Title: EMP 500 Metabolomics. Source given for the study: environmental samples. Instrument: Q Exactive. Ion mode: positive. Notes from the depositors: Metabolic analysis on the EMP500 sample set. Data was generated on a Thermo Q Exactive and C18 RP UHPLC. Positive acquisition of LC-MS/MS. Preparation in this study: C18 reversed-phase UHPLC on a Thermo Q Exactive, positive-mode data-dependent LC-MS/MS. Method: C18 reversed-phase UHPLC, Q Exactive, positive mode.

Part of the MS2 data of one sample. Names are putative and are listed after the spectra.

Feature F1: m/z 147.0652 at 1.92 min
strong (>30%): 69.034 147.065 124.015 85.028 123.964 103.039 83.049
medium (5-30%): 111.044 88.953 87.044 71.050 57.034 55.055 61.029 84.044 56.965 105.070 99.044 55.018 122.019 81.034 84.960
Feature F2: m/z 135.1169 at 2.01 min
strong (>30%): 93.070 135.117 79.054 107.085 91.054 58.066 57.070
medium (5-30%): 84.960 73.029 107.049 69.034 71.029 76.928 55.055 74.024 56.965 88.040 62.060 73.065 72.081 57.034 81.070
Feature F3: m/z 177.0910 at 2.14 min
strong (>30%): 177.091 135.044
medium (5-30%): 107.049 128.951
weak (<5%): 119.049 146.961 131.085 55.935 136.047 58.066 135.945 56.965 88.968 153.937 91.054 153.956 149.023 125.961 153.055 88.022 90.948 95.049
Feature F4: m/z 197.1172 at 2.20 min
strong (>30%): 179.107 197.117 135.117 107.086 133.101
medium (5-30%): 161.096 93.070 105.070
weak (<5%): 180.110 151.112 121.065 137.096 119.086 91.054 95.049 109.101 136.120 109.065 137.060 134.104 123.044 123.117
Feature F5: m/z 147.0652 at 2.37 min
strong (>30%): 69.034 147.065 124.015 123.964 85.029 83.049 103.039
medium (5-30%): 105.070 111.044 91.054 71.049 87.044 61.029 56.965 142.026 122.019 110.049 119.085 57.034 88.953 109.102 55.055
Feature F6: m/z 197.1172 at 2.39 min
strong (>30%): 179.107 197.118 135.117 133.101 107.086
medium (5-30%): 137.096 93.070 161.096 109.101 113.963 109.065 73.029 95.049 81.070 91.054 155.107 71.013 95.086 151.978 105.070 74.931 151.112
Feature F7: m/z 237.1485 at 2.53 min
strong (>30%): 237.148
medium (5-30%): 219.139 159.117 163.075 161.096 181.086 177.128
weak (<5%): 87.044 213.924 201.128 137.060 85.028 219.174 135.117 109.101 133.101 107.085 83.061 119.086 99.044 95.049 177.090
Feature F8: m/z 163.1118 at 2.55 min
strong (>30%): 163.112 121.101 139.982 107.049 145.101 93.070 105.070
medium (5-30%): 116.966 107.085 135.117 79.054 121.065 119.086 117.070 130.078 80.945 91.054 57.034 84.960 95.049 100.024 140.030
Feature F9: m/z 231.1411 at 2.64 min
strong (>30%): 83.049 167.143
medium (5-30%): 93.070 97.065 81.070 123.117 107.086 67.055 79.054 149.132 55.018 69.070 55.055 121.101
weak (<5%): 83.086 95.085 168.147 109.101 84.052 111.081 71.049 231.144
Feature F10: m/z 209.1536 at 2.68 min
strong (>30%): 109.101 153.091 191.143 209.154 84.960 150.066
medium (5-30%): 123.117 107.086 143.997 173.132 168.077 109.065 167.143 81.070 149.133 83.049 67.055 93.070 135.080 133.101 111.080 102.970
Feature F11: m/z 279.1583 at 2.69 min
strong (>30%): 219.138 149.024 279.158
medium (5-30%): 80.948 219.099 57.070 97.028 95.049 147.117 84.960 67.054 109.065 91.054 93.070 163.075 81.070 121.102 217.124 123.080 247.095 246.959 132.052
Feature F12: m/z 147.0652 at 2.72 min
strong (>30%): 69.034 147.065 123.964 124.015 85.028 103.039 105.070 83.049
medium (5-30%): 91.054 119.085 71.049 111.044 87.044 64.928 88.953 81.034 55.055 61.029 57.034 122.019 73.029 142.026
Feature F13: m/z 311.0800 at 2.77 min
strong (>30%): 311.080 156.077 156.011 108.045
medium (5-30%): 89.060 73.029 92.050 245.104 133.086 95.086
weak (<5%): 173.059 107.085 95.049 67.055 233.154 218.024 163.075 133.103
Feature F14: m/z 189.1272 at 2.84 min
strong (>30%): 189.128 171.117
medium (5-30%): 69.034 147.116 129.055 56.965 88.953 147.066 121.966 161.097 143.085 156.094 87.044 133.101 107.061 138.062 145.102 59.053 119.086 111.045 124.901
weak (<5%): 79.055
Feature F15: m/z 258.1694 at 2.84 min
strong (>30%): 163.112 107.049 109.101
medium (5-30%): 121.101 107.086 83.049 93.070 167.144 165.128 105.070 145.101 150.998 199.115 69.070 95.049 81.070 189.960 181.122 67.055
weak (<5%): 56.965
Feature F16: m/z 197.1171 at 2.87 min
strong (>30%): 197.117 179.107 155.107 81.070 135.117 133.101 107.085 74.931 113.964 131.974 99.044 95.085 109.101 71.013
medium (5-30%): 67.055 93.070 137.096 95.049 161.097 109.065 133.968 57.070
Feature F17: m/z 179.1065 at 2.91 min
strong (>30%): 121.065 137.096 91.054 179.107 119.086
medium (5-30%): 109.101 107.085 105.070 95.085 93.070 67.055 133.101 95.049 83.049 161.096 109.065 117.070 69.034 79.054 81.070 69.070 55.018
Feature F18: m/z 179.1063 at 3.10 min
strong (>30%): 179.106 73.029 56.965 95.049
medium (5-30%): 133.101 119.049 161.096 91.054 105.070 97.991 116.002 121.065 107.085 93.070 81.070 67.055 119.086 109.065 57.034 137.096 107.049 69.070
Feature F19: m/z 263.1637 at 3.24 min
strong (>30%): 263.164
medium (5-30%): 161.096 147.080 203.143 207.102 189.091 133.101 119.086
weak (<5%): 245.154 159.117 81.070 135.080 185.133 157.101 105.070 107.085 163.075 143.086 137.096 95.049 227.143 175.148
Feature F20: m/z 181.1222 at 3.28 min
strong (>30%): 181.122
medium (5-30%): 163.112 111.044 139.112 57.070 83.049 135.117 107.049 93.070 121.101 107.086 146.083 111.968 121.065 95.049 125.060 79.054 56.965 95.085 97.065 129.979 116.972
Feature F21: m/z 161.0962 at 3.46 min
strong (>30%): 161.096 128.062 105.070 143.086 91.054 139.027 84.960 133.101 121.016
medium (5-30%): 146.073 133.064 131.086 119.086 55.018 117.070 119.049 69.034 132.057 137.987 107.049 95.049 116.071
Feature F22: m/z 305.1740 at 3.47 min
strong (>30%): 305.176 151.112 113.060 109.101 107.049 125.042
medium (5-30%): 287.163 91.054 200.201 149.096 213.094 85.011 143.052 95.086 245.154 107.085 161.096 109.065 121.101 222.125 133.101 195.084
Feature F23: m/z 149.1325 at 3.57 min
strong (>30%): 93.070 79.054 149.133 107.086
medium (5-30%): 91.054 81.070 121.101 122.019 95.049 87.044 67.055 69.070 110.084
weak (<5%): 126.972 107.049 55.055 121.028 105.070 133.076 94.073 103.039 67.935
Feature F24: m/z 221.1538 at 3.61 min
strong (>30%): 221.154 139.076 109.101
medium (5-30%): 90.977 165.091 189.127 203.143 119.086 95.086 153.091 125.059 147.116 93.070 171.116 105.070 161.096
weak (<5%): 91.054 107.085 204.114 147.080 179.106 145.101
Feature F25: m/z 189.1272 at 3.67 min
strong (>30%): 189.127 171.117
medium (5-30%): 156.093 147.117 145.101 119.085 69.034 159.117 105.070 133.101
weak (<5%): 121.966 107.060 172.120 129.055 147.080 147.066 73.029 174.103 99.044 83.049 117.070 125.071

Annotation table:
F1 (147.0652): Composition C6H11O4+; not identified further.
Chance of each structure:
  Isosorbide, OC1COC2C(O)COC12 as [M+H]+ 21%
  1,5-anhydro-glucitol, OCC1OCC(O)C(O)C1O as [M+H-H2O]+ 8%
  Arabino-2-deoxyhexose, OCC1OC(O)CC(O)C1O as [M+H-H2O]+ 7%
  2-[(1R)-1,2-dihydroxyethyl]oxolane-3,4-diol, OCC(O)C1OCC(O)C1O as [M+H-H2O]+ 5%
  5-[(1R)-1,2-dihydroxyethyl]oxolane-2,4-diol, OCC(O)C1OC(O)CC1O as [M+H-H2O]+ 3%
  other 56%
Peak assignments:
  147.065 = precursor
  111.044 = C6H7O2+ loss of 2 H2O
  103.039 = C4H7O3+ loss of C2H4O
  99.044 = C5H7O2+ loss of CH4O2
  87.044 = C4H7O2+ loss of C2H4O2
  85.028 = C4H5O2+ loss of C2H6O2
  83.049 = C5H7O+ loss of CH2O2 + H2O
  81.034 = C5H5O+ loss of CH6O3
  71.050 = C4H7O+ loss of C2H4O3
  69.034 = C4H5O+ loss of C2H6O3
  61.029 = C2H5O2+ loss of C4H6O2
  57.034 = C3H5O+ loss of C3H6O3
  55.055 = C4H7+ loss of C2H4O4
  55.018 = C3H3O+ loss of C3H8O3
F2 (135.1169): Composition C10H15+; not identified further. May be an in-source fragment.
Peak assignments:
  135.117 = precursor
  107.085 = C8H11+ loss of C2H4
  93.070 = C7H9+ loss of C3H6
  91.054 = C7H7+ loss of C3H8
  81.070 = C6H9+ loss of C4H6
  79.054 = C6H7+ loss of C4H8
  57.070 = C4H9+ loss of C6H6
  55.055 = C4H7+ loss of C6H8
F3 (177.0910): Composition C11H13O2+; not identified further.
Peak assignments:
  177.091 = precursor
  135.044 = C8H7O2+ loss of C3H6
  131.085 = C10H11+ loss of CH2O2
  119.049 = C8H7O+ loss of C3H6O
  107.049 = C7H7O+ loss of C4H6O
F4 (197.1172): [M+H]+, C11H16O3, CC1(C)CC(O)CC2(C)OC(=O)C=C12, Loliolide [level 2]. (Benzofurans).
Peak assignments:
  197.117 = precursor
  179.107 = C11H15O2+ loss of H2O
  161.096 = C11H13O+ loss of 2 H2O
  151.112 = C10H15O+ loss of CH2O2
  137.096 = C9H13O+ loss of C2H4O2
  137.060 = C8H9O2+ loss of C3H8O
  135.117 = C10H15+ loss of CH2O3
  133.101 = C10H13+ loss of CH2O2 + H2O
  123.117 = C9H15+ loss of C2H2O3
  123.044 = C7H7O2+ loss of C4H10O
  121.065 = C8H9O+ loss of C3H8O2
  119.086 = C9H11+ loss of C2H6O3
  109.101 = C8H13+ loss of C3H4O3
  109.065 = C7H9O+ loss of C4H8O2
  107.086 = C8H11+ loss of C3H6O3
  105.070 = C8H9+ loss of C3H8O3
  95.049 = C6H7O+
  93.070 = C7H9+
  91.054 = C7H7+
F5 (147.0652): Composition C6H11O4+; not identified further.
Chance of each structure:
  Isosorbide, OC1COC2C(O)COC12 as [M+H]+ 21%
  1,5-anhydro-glucitol, OCC1OCC(O)C(O)C1O as [M+H-H2O]+ 8%
  Arabino-2-deoxyhexose, OCC1OC(O)CC(O)C1O as [M+H-H2O]+ 7%
  2-[(1R)-1,2-dihydroxyethyl]oxolane-3,4-diol, OCC(O)C1OCC(O)C1O as [M+H-H2O]+ 5%
  5-[(1R)-1,2-dihydroxyethyl]oxolane-2,4-diol, OCC(O)C1OC(O)CC1O as [M+H-H2O]+ 3%
  other 56%
Peak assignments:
  147.065 = precursor
  111.044 = C6H7O2+ loss of 2 H2O
  103.039 = C4H7O3+ loss of C2H4O
  87.044 = C4H7O2+ loss of C2H4O2
  85.029 = C4H5O2+ loss of C2H6O2
  83.049 = C5H7O+ loss of CH2O2 + H2O
  71.049 = C4H7O+ loss of C2H4O3
  69.034 = C4H5O+ loss of C2H6O3
  61.029 = C2H5O2+ loss of C4H6O2
  57.034 = C3H5O+ loss of C3H6O3
  55.055 = C4H7+ loss of C2H4O4
F6 (197.1172): Level 3: C11H16O3 | [M+H]+ | Loliolide or isomer | CC1(C)CC(O)CC2(C)OC(=O)C=C12. Belongs to Organoheterocyclic compounds / Benzofurans.
Peak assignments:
  197.118 = precursor
  179.107 = C11H15O2+ loss of H2O
  161.096 = C11H13O+ loss of 2 H2O
  151.112 = C10H15O+ loss of CH2O2
  137.096 = C9H13O+ loss of C2H4O2
  135.117 = C10H15+ loss of CH2O3
  133.101 = C10H13+ loss of CH2O2 + H2O
  109.101 = C8H13+ loss of C3H4O3
  109.065 = C7H9O+ loss of C4H8O2
  107.086 = C8H11+ loss of C3H6O3
  105.070 = C8H9+ loss of C3H8O3
  95.086 = C7H11+
  95.049 = C6H7O+
  93.070 = C7H9+
  91.054 = C7H7+
  81.070 = C6H9+
F7 (237.1485): Composition C14H21O3+; not identified further.
Peak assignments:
  237.148 = precursor
  219.139 = C14H19O2+ loss of H2O
  201.128 = C14H17O+ loss of 2 H2O
  181.086 = C10H13O3+ loss of C4H8
  177.128 = C12H17O+ loss of C2H4O2
  163.075 = C10H11O2+ loss of C4H10O
  161.096 = C11H13O+ loss of C3H8O2
  159.117 = C12H15+ loss of C2H6O3
  137.060 = C8H9O2+
  135.117 = C10H15+
  133.101 = C10H13+
  119.086 = C9H11+
  109.101 = C8H13+
  107.085 = C8H11+
  99.044 = C5H7O2+
  95.049 = C6H7O+
  87.044 = C4H7O2+
  85.028 = C4H5O2+
F8 (163.1118): Composition C11H15O+; not identified further.
Peak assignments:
  163.112 = precursor
  145.101 = C11H13+ loss of H2O
  135.117 = C10H15+ loss of CO
  130.078 = C10H10+•
  121.101 = C9H13+ loss of C2H2O
  121.065 = C8H9O+ loss of C3H6
  119.086 = C9H11+ loss of C2H4O
  117.070 = C9H9+ loss of C2H6O
  107.085 = C8H11+ loss of C3H4O
  107.049 = C7H7O+ loss of C4H8
  105.070 = C8H9+ loss of C3H6O
  95.049 = C6H7O+ loss of C5H8
  93.070 = C7H9+ loss of C4H6O
  91.054 = C7H7+ loss of C4H8O
  79.054 = C6H7+ loss of C5H8O
  57.034 = C3H5O+
F9 (231.1411): Likely formula C12H22O2S ([M+H]+, ion C12H23O2S+).
Peak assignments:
  231.144 = precursor
  167.143 = C11H19O+ loss of CH4OS
  149.132 = C11H17+ loss of CH6O2S
  123.117 = C9H15+
  121.101 = C9H13+
  109.101 = C8H13+
  107.086 = C8H11+
  97.065 = C6H9O+
  95.085 = C7H11+
  93.070 = C7H9+
  83.086 = C6H11+
  83.049 = C5H7O+
  81.070 = C6H9+
  79.054 = C6H7+
  69.070 = C5H9+
  67.055 = C5H7+
  55.055 = C4H7+
  55.018 = C3H3O+
F10 (209.1536): Composition C13H21O2+; not identified further.
Peak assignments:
  209.154 = precursor
  191.143 = C13H19O+ loss of H2O
  173.132 = C13H17+ loss of 2 H2O
  167.143 = C11H19O+ loss of C2H2O
  153.091 = C9H13O2+ loss of C4H8
  149.133 = C11H17+ loss of C2H4O2
  135.080 = C9H11O+ loss of C4H10O
  133.101 = C10H13+ loss of C3H8O2
  123.117 = C9H15+ loss of C4H6O2
  111.080 = C7H11O+ loss of C6H10O
  109.101 = C8H13+
  109.065 = C7H9O+
  107.086 = C8H11+
  93.070 = C7H9+
  83.049 = C5H7O+
  81.070 = C6H9+
  67.055 = C5H7+
F11 (279.1583): Composition C16H23O4+; not identified further.
Peak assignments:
  279.158 = precursor
  219.138 = C14H19O2+ loss of C2H4O2
  163.075 = C10H11O2+
  149.024 = C8H5O3+
  147.117 = C11H15+
  123.080 = C8H11O+
  121.102 = C9H13+
  109.065 = C7H9O+
  97.028 = C5H5O2+
  95.049 = C6H7O+
  93.070 = C7H9+
  91.054 = C7H7+
  81.070 = C6H9+
  67.054 = C5H7+
  57.070 = C4H9+
F12 (147.0652): Composition C6H11O4+; not identified further.
Chance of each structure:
  Isosorbide, OC1COC2C(O)COC12 as [M+H]+ 21%
  1,5-anhydro-glucitol, OCC1OCC(O)C(O)C1O as [M+H-H2O]+ 8%
  Arabino-2-deoxyhexose, OCC1OC(O)CC(O)C1O as [M+H-H2O]+ 7%
  2-[(1R)-1,2-dihydroxyethyl]oxolane-3,4-diol, OCC(O)C1OCC(O)C1O as [M+H-H2O]+ 5%
  5-[(1R)-1,2-dihydroxyethyl]oxolane-2,4-diol, OCC(O)C1OC(O)CC1O as [M+H-H2O]+ 3%
  other 56%
Peak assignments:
  147.065 = precursor
  111.044 = C6H7O2+ loss of 2 H2O
  103.039 = C4H7O3+ loss of C2H4O
  87.044 = C4H7O2+ loss of C2H4O2
  85.028 = C4H5O2+ loss of C2H6O2
  83.049 = C5H7O+ loss of CH2O2 + H2O
  81.034 = C5H5O+ loss of CH6O3
  73.029 = C3H5O2+ loss of C3H6O2
  71.049 = C4H7O+ loss of C2H4O3
  69.034 = C4H5O+ loss of C2H6O3
  61.029 = C2H5O2+ loss of C4H6O2
  57.034 = C3H5O+ loss of C3H6O3
  55.055 = C4H7+ loss of C2H4O4
F13 (311.0800): Tentative: Sulfadimethoxine (C12H14N4O4S, [M+H]+), COc1cc(NS(=O)(=O)c2ccc(N)cc2)nc(OC)n1, or a close isomer. Ambiguous: Sulfadoxine (COc1ncnc(NS(=O)(=O)c2ccc(N)cc2)c1OC) fits too. Compound class: Benzenoids / Benzene and substituted derivatives.
Peak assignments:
  311.080 = precursor
  245.104 = C12H13N4O2+ loss of H2O2S
  156.077 = C6H10N3O2+
  156.011 = C6H6NO2S+
  108.045 = C6H6NO+
  92.050 = C6H6N+
F14 (189.1272): Composition C13H17O+; not identified further.
Chance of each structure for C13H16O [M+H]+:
  CC1=CC2C=CCC2C2(C)CC(=O)C12 34%
  4,4-dimethyl-2-(3-methylbut-3-en-1-ynyl)cyclohex-2-en-1-one, C=C(C)C#CC1=CC(C)(C)CCC1=O 11%
  4-(2,3,4-trimethylphenyl)but-3-en-2-one, CC(=O)C=Cc1ccc(C)c(C)c1C 6%
  other 49%
Peak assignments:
  189.128 = precursor
  171.117 = C13H15+ loss of H2O
  161.097 = C11H13O+ loss of C2H4
  156.094 = C12H12+•
  147.116 = C11H15+ loss of C2H2O
  145.102 = C11H13+ loss of C2H4O
  143.085 = C11H11+ loss of C2H6O
  133.101 = C10H13+ loss of C3H4O
  119.086 = C9H11+ loss of C4H6O
  79.055 = C6H7+
  69.034 = C4H5O+
F15 (258.1694): Likely formula C13H20O4 ([M+NH4]+, ion C13H24NO4+).
Peak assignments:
  181.122 = C11H17O2+ loss of C2H7NO2
  167.144 = C11H19O+ loss of C2H5NO3
  165.128 = C11H17O+ loss of C2H7NO3
  163.112 = C11H15O+ loss of C2H9NO3
  145.101 = C11H13+
  121.101 = C9H13+
  109.101 = C8H13+
  107.086 = C8H11+
  107.049 = C7H7O+
  105.070 = C8H9+
  95.049 = C6H7O+
  93.070 = C7H9+
  83.049 = C5H7O+
  81.070 = C6H9+
  69.070 = C5H9+
  67.055 = C5H7+
F16 (197.1171): Composition C11H17O3+; not identified further.
Peak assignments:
  197.117 = precursor
  179.107 = C11H15O2+ loss of H2O
  161.097 = C11H13O+ loss of 2 H2O
  155.107 = C9H15O2+ loss of C2H2O
  137.096 = C9H13O+ loss of C2H4O2
  135.117 = C10H15+ loss of CH2O3
  133.101 = C10H13+ loss of CH2O2 + H2O
  109.101 = C8H13+ loss of C3H4O3
  109.065 = C7H9O+ loss of C4H8O2
  107.085 = C8H11+ loss of C3H6O3
  99.044 = C5H7O2+ loss of C6H10O
  95.085 = C7H11+
  95.049 = C6H7O+
  93.070 = C7H9+
  81.070 = C6H9+
  71.013 = C3H3O2+
  67.055 = C5H7+
  57.070 = C4H9+
F17 (179.1065): Composition C11H15O2+; not identified further. May be an in-source fragment of F16.
Peak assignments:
  179.107 = precursor
  161.096 = C11H13O+ loss of H2O
  137.096 = C9H13O+ loss of C2H2O
  133.101 = C10H13+ loss of CH2O2
  121.065 = C8H9O+ loss of C3H6O
  119.086 = C9H11+ loss of C2H4O2
  117.070 = C9H9+ loss of C2H6O2
  109.101 = C8H13+ loss of C3H2O2
  109.065 = C7H9O+ loss of C4H6O
  107.085 = C8H11+ loss of C3H4O2
  105.070 = C8H9+ loss of C3H6O2
  95.085 = C7H11+ loss of C4H4O2
  95.049 = C6H7O+ loss of C5H8O
  93.070 = C7H9+ loss of C4H6O2
  91.054 = C7H7+ loss of C4H8O2
  83.049 = C5H7O+ loss of C6H8O
  81.070 = C6H9+ loss of C5H6O2
  79.054 = C6H7+
  69.070 = C5H9+
  69.034 = C4H5O+
  67.055 = C5H7+
  55.018 = C3H3O+
F18 (179.1063): Composition C11H15O2+; not identified further.
Peak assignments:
  179.106 = precursor
  161.096 = C11H13O+ loss of H2O
  137.096 = C9H13O+ loss of C2H2O
  133.101 = C10H13+ loss of CH2O2
  121.065 = C8H9O+ loss of C3H6O
  119.086 = C9H11+ loss of C2H4O2
  119.049 = C8H7O+ loss of C3H8O
  109.065 = C7H9O+ loss of C4H6O
  107.085 = C8H11+ loss of C3H4O2
  107.049 = C7H7O+ loss of C4H8O
  105.070 = C8H9+ loss of C3H6O2
  95.049 = C6H7O+ loss of C5H8O
  93.070 = C7H9+ loss of C4H6O2
  91.054 = C7H7+ loss of C4H8O2
  81.070 = C6H9+ loss of C5H6O2
  73.029 = C3H5O2+
  69.070 = C5H9+
  67.055 = C5H7+
  57.034 = C3H5O+
F19 (263.1637): Composition C16H23O3+; not identified further.
Peak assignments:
  263.164 = precursor
  245.154 = C16H21O2+ loss of H2O
  227.143 = C16H19O+ loss of 2 H2O
  207.102 = C12H15O3+ loss of C4H8
  203.143 = C14H19O+ loss of C2H4O2
  189.091 = C12H13O2+ loss of C4H10O
  185.133 = C14H17+ loss of C2H6O3
  175.148 = C13H19+ loss of C3H4O3
  163.075 = C10H11O2+
  161.096 = C11H13O+
  159.117 = C12H15+
  157.101 = C12H13+
  147.080 = C10H11O+
  143.086 = C11H11+
  137.096 = C9H13O+
  135.080 = C9H11O+
  133.101 = C10H13+
  119.086 = C9H11+
  107.085 = C8H11+
  105.070 = C8H9+
  95.049 = C6H7O+
  81.070 = C6H9+
F20 (181.1222): Composition C11H17O2+; not identified further.
Peak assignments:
  181.122 = precursor
  163.112 = C11H15O+ loss of H2O
  139.112 = C9H15O+ loss of C2H2O
  135.117 = C10H15+ loss of CH2O2
  125.060 = C7H9O2+ loss of C4H8
  121.101 = C9H13+ loss of C2H4O2
  121.065 = C8H9O+ loss of C3H8O
  111.044 = C6H7O2+ loss of C5H10
  107.086 = C8H11+ loss of C3H6O2
  107.049 = C7H7O+ loss of C4H10O
  97.065 = C6H9O+ loss of C5H8O
  95.085 = C7H11+ loss of C4H6O2
  95.049 = C6H7O+ loss of C5H10O
  93.070 = C7H9+ loss of C4H8O2
  83.049 = C5H7O+ loss of C6H10O
  79.054 = C6H7+
  57.070 = C4H9+
F21 (161.0962): Composition C11H13O+; not identified further.
Peak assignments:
  161.096 = precursor
  146.073 = C10H10O+•
  143.086 = C11H11+ loss of H2O
  133.101 = C10H13+ loss of CO
  133.064 = C9H9O+ loss of C2H4
  132.057 = C9H8O+•
  131.086 = C10H11+ loss of CH2O
  128.062 = C10H8+•
  119.086 = C9H11+ loss of C2H2O
  119.049 = C8H7O+ loss of C3H6
  117.070 = C9H9+ loss of C2H4O
  107.049 = C7H7O+ loss of C4H6
  105.070 = C8H9+ loss of C3H4O
  95.049 = C6H7O+ loss of C5H6
  91.054 = C7H7+ loss of C4H6O
  69.034 = C4H5O+ loss of C7H8
  55.018 = C3H3O+
F22 (305.1740): Composition C18H25O4+; not identified further.
Peak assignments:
  305.176 = precursor
  287.163 = C18H23O3+ loss of H2O
  245.154 = C16H21O2+ loss of C2H4O2
  222.125 = C13H18O3+•
  161.096 = C11H13O+
  151.112 = C10H15O+
  149.096 = C10H13O+
  133.101 = C10H13+
  121.101 = C9H13+
  113.060 = C6H9O2+
  109.101 = C8H13+
  109.065 = C7H9O+
  107.085 = C8H11+
  107.049 = C7H7O+
  95.086 = C7H11+
  91.054 = C7H7+
F23 (149.1325): Composition C11H17+; not identified further.
Peak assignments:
  149.133 = precursor
  121.101 = C9H13+ loss of C2H4
  107.086 = C8H11+ loss of C3H6
  93.070 = C7H9+ loss of C4H8
  91.054 = C7H7+ loss of C4H10
  81.070 = C6H9+ loss of C5H8
  79.054 = C6H7+ loss of C5H10
  69.070 = C5H9+ loss of C6H8
  67.055 = C5H7+ loss of C6H10
F24 (221.1538): Likely formula C14H20O2 ([M+H]+, ion C14H21O2+).
Chance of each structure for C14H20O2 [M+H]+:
  COC(=O)C1=CC2(CC1)C(C)=CCCC2C 11%
  C=C1CCCC2(C)C=C(C(=O)OC)CCC12 8%
  other 81%
Peak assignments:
  221.154 = precursor
  203.143 = C14H19O+ loss of H2O
  189.127 = C13H17O+ loss of CH4O
  179.106 = C11H15O2+ loss of C3H6
  171.116 = C13H15+ loss of CH6O2
  165.091 = C10H13O2+ loss of C4H8
  161.096 = C11H13O+ loss of C3H8O
  153.091 = C9H13O2+ loss of C5H8
  147.116 = C11H15+ loss of C3H6O2
  147.080 = C10H11O+ loss of C4H10O
  145.101 = C11H13+ loss of C3H8O2
  139.076 = C8H11O2+ loss of C6H10
  125.059 = C7H9O2+ loss of C7H12
  119.086 = C9H11+
  109.101 = C8H13+
  107.085 = C8H11+
  105.070 = C8H9+
  95.086 = C7H11+
  93.070 = C7H9+
  91.054 = C7H7+
F25 (189.1272): Composition C13H17O+; not identified further.
Peak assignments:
  189.127 = precursor
  171.117 = C13H15+ loss of H2O
  159.117 = C12H15+ loss of CH2O
  156.093 = C12H12+•
  147.117 = C11H15+ loss of C2H2O
  147.080 = C10H11O+ loss of C3H6
  145.101 = C11H13+ loss of C2H4O
  133.101 = C10H13+ loss of C3H4O
  119.085 = C9H11+ loss of C4H6O
  117.070 = C9H9+ loss of C4H8O
  105.070 = C8H9+ loss of C5H8O
  83.049 = C5H7O+
  69.034 = C4H5O+
